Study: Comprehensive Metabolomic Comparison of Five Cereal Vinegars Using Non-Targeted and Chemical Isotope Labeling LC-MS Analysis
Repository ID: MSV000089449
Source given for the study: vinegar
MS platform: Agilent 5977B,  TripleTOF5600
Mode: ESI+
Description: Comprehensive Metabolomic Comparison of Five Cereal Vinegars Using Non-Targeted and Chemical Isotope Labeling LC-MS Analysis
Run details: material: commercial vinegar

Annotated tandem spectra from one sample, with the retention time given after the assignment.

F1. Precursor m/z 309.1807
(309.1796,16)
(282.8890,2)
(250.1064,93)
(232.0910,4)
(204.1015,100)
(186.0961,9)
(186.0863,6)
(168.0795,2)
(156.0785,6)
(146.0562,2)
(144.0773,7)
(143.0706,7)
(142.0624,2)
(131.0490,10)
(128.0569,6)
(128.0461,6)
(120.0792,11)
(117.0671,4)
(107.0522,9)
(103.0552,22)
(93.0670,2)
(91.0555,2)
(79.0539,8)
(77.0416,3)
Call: Peaks explained: 250.1064 C13H16NO4+, 204.1015 C12H14NO2+. Likely formula C16H25N2O4 ([M]+, ion C16H25N2O4+). It comes off at 4.3 min.
Possible structures for C16H25N2O4 [M]+ (probability): C[N+](C)(C)CC(O)CC(=O)NC(Cc1ccccc1)C(=O)O (in silico), p=0.21; something else, p=0.79

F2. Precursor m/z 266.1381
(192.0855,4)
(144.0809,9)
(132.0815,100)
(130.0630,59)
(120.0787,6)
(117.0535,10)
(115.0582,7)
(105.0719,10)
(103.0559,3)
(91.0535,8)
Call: Fragments: 144.0809 C10H10N+, 132.0815 C9H10N+. Ion formula C14H20NO4+; adduct and structure open. It comes off at 4.2 min.

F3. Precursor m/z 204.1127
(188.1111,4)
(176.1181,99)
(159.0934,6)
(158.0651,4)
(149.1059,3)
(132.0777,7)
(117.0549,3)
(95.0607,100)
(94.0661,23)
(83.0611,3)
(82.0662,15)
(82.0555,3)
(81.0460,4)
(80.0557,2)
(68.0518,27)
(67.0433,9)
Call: Fragment formulas: 176.1181 C10H14N3+, 95.0607 C5H7N2+, 94.0661 C6H8N+, 82.0662 C5H8N+. Likely formula C11H13N3O ([M+H]+, ion C11H14N3O+). It comes off at 4.0 min.

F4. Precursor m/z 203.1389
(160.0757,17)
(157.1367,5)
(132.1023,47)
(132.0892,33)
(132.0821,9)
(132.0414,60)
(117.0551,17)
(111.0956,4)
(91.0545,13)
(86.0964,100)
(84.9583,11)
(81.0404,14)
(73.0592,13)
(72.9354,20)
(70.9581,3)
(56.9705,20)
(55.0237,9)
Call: Main product ions: 132.1023 C6H14NO2+, 117.0551 C5H9O3+, 91.0545 C7H7+, 86.0964 C5H12N+. Likely formula C9H18N2O3 ([M+H]+, ion C9H19N2O3+). Class: Carboxylic acids and derivatives. It comes off at 3.7 min.
Possible structures for C9H18N2O3 [M+H]+ (probability): Ala-Ile, CCC(C)C(NC(=O)C(C)N)C(=O)O, p=0.38; Ala-Leu, CC(C)CC(NC(=O)C(C)N)C(=O)O, p=0.16; something else, p=0.46

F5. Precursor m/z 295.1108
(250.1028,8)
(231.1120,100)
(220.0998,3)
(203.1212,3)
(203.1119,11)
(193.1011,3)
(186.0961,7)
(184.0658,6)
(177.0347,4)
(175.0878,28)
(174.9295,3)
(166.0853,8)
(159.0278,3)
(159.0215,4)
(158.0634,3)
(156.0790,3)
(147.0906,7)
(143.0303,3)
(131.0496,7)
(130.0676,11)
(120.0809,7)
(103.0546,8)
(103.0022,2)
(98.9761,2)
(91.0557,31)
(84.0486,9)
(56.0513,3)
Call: Likely formula C14H18N2O3S ([M+H]+, ion C14H19N2O3S+). Class: Carboxylic acids and derivatives. It comes off at 4.0 min.

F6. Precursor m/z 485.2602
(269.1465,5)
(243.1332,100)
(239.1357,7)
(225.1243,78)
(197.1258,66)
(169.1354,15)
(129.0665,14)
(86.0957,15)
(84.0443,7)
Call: Fragments: 243.1332 C11H19N2O4+, 225.1243 C11H17N2O3+, 197.1258 C5H17N4O4+, 86.0957 C5H12N+. Ion formula C22H37N4O8+; adduct and structure open. It comes off at 4.3 min.

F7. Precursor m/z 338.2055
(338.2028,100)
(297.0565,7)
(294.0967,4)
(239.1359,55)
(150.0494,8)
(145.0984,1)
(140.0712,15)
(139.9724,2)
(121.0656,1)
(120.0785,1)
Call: Fragments: 239.1359 C10H20N2NaO3+, 140.0712 C7H10NO2+. Likely formula C15H29N3O4 ([M+Na]+, ion C15H29N3NaO4+). It comes off at 4.4 min.
Possible structures for C15H29N3O4 [M+Na]+ (probability): CC(C)C(N)C(=O)NC(C(=O)NC(C(=O)O)C(C)C)C(C)C, p=0.35; something else, p=0.65

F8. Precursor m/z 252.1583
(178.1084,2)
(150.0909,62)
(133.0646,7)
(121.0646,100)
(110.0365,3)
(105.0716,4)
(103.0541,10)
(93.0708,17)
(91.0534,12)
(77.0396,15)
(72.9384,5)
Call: Fragments: 150.0909 C9H12NO+, 121.0646 C8H9O+, 93.0708 C7H9+. Likely formula C14H21NO3 ([M+H]+, ion C14H22NO3+). It comes off at 3.6 min.
Possible structures for C14H21NO3 [M+H]+ (probability): tert-butyl 2-[2-(3-hydroxyphenyl)ethylamino]acetate, CC(C)(C)OC(=O)CNCCc1cccc(O)c1, p=0.09; CC(C)CC(NCCc1ccc(O)cc1)C(=O)O, p=0.03; something else, p=0.88

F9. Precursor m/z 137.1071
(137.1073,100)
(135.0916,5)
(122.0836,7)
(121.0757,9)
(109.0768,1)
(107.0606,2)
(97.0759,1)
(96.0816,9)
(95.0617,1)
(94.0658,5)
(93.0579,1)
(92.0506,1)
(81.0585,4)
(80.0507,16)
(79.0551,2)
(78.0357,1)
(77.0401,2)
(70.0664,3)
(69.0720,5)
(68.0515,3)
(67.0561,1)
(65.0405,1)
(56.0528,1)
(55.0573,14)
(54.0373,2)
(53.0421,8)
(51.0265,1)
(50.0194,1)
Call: Fragment formulas: 121.0757 C7H9N2+, 96.0816 C6H10N+, 80.0507 C5H6N+. Ion formula C8H13N2+; adduct and structure open. It comes off at 3.8 min.

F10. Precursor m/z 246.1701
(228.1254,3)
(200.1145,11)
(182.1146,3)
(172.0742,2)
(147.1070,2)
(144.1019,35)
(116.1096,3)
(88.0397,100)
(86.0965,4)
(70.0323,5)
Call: Ion formula C12H24NO4+; adduct and structure open. Class: Carboxylic acids and derivatives. It comes off at 4.1 min.

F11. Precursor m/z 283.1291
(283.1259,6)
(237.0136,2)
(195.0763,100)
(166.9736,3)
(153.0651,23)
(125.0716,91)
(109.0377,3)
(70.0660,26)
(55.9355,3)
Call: Main product ions: 195.0763 C9H11N2O3+, 125.0716 C6H9N2O+. Likely formula C13H18N2O5 ([M+H]+, ion C13H19N2O5+). Class: Carboxylic acids and derivatives. It comes off at 4.1 min.

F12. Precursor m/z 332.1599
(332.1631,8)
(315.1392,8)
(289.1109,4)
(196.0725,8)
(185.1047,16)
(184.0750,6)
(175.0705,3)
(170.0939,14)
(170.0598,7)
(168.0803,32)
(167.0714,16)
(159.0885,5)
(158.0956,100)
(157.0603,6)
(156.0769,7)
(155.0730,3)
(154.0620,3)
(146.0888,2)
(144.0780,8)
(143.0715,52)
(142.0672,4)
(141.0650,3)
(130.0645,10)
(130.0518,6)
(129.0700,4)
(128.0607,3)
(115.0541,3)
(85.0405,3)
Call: Fragment formulas: 158.0956 C11H12N+, 143.0715 C7H11O3+. Likely formula C17H21N3O4 ([M+H]+, ion C17H22N3O4+). It comes off at 4.0 min.
Possible structures for C17H21N3O4 [M+H]+ (probability): CC1NC(C(=O)NC(C(=O)O)C(C)O)Cc2c1[nH]c1ccccc21 (in silico), p=0.20; something else, p=0.80

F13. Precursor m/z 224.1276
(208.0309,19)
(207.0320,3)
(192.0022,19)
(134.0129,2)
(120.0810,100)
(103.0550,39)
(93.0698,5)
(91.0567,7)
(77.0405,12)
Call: Peaks explained: 120.0810 C8H10N+, 103.0550 C8H7+, 93.0698 C7H9+. Ion formula C12H18NO3+; adduct and structure open. It comes off at 3.9 min.

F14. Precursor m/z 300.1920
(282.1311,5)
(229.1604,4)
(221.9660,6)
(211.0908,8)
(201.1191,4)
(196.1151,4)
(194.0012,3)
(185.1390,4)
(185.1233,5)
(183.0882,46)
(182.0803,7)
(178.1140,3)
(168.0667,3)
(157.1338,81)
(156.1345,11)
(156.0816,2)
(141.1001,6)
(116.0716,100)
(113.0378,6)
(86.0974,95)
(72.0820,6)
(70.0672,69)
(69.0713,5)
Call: Fragments: 182.0803 C9H12NO3+, 157.1338 C8H17N2O+, 116.0716 C5H10NO2+, 113.0378 C9H5+, 86.0974 C5H12N+, 72.0820 C4H10N+. Likely formula C14H25N3O4 ([M+H]+, ion C14H26N3O4+). Class: Carboxylic acids and derivatives. It comes off at 4.2 min.
Possible structures for C14H25N3O4 [M+H]+ (probability): Ala-Ile-Pro, CCC(C)C(NC(=O)C(C)N)C(=O)N1CCCC1C(=O)O, p=0.11; Ala-Leu-Pro, CC(C)CC(NC(=O)C(C)N)C(=O)N1CCCC1C(=O)O, p=0.09; something else, p=0.80

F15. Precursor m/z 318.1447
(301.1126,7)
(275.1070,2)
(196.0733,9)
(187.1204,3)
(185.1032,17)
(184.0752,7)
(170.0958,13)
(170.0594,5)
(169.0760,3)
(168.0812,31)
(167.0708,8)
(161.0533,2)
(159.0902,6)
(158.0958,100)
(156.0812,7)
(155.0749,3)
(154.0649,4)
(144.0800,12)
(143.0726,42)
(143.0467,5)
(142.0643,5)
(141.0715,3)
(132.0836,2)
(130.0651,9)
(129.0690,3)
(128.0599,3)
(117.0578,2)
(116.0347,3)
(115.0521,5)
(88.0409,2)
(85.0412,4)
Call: Fragment formulas: 168.0812 C12H10N+, 158.0958 C11H12N+. Likely formula C16H19N3O4 ([M+H]+, ion C16H20N3O4+). Class: Harmala alkaloids. It comes off at 3.7 min.
Possible structures for C16H19N3O4 [M+H]+ (probability): CC1NC(C(=O)NC(CO)C(=O)O)Cc2c1[nH]c1ccccc21 (in silico), p=0.19; something else, p=0.81

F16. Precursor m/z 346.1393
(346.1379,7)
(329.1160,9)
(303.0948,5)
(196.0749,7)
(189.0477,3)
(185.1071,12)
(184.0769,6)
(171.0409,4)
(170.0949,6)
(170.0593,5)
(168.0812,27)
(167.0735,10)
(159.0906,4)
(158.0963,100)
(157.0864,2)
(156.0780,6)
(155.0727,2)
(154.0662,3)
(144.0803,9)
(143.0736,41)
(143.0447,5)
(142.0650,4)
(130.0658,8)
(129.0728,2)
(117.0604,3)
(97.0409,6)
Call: Main product ions: 185.1071 C12H13N2+, 168.0812 C12H10N+, 158.0963 C11H12N+. Likely formula C17H19N3O5 ([M+H]+, ion C17H20N3O5+). Class: Carboxylic acids and derivatives. It comes off at 4.1 min.
Possible structures for C17H19N3O5 [M+H]+ (probability): CC1NC(C(=O)NC(CC(=O)O)C(=O)O)Cc2c1[nH]c1ccccc21 (in silico), p=0.14; something else, p=0.86
